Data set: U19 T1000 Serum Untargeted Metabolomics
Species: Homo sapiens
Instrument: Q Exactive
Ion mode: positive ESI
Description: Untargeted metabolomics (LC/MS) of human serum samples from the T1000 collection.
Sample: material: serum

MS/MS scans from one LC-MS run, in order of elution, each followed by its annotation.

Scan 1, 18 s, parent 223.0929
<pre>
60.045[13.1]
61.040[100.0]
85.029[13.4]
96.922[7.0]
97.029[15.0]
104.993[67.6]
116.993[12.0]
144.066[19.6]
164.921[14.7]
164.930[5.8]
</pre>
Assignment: Ion C7H15N2O6+, likely [M+H]+ of C7H14N2O6; structure open. Class: Organooxygen compounds. (p = 1.00).
Annotated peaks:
  60.045 C2H6NO+ loss of C5H9NO5
  85.029 C4H5O2+ loss of C3H10N2O4
  97.029 C5H5O2+ loss of C2H10N2O4
  116.993 C2HN2O4+ loss of C5H14O2
  144.066 C6H10NO3+ loss of CH5NO3
Chance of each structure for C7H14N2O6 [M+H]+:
  NC(=O)NC1OC(CO)C(O)C(O)C1O: 0.49
  not listed: 0.51

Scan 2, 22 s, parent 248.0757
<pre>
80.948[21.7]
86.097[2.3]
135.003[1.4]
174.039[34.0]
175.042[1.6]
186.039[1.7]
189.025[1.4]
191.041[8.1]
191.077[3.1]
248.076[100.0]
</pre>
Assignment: Ion C8H11N5NaO3+, likely [M+Na]+ of C8H11N5O3; structure open. Class: Imidazopyrimidines. This ion alone may not settle the call. (p = 0.92).
Annotated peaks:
  174.039 C5H5N5NaO+ loss of C3H6O2
  186.039 C6H5N5NaO+ loss of C2H6O2
  248.076 C8H11N5NaO3+ precursor

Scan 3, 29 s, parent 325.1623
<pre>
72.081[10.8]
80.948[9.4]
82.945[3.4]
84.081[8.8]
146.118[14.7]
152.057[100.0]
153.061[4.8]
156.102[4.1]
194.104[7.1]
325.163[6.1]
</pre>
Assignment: Valacyclovir, C13H20N6O4, [M+H]+, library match (level 2). SMILES CC(C)C(N)C(=O)OCCOCn1cnc2c(O)nc(=N)[nH]c21. Compound class: Organic acids and derivatives / Carboxylic acids and derivatives.
Annotated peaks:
  72.081 C4H10N+ valine immonium
  84.081 C5H10N+
  146.118 C7H16NO2+ (piece *CCOC(=O)C(N)C(C)C)
  152.057 C5H6N5O+ (piece *n1cnc2c(O)nc(=N)[nH]c21)
  156.102 C8H14NO2+ loss of C5H7N5O2
  325.163 C13H21N6O4+ precursor

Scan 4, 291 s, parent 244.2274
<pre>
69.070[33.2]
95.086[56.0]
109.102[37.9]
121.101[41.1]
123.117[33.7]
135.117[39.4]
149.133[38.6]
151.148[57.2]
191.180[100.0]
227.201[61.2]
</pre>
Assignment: Composition C14H30NO2+; not identified further. (p = 1.00).
Annotated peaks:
  69.070 C5H9+ loss of C9H21NO2
  95.086 C7H11+ loss of C7H19NO2
  109.102 C8H13+ loss of C6H17NO2
  121.101 C9H13+ loss of C5H17NO2
  123.117 C9H15+ loss of C5H15NO2
  149.133 C11H17+ loss of C3H13NO2
  151.148 C11H19+ loss of C3H11NO2
  191.180 C14H23+ loss of 2 H2O + NH3
  227.201 C14H27O2+ loss of NH3

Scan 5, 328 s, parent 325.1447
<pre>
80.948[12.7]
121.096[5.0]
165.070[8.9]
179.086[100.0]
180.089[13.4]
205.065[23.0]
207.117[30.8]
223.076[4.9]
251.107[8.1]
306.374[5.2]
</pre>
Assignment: Composition C20H21O4+; not identified further. (p = 1.00).
Annotated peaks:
  165.070 C13H9+ loss of C7H12O4
  179.086 C14H11+ loss of C6H10O4
  205.065 C15H9O+ loss of C5H12O3
  207.117 C16H15+ loss of C4H6O4
  223.076 C15H11O2+ loss of C5H10O2
  251.107 C17H15O2+ loss of C3H6O2

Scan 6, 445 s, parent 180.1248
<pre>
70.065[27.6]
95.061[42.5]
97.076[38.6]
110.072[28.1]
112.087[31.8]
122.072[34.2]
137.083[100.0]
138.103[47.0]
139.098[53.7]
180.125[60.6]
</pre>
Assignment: Ion formula probably C8H14N5+. (p = 0.58).
Annotated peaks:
  70.065 C4H8N+ loss of C4H6N4
  95.061 C5H7N2+ loss of C3H7N3
  97.076 C5H9N2+ loss of C3H5N3
  110.072 C5H8N3+ loss of C3H6N2
  112.087 C5H10N3+ loss of C3H4N2
  122.072 C6H8N3+ loss of C2H6N2
  137.083 C6H9N4+ loss of C2H5N
  138.103 C7H12N3+ loss of CH2N2
  139.098 C6H11N4+ loss of C2H3N
  180.125 C8H14N5+ precursor
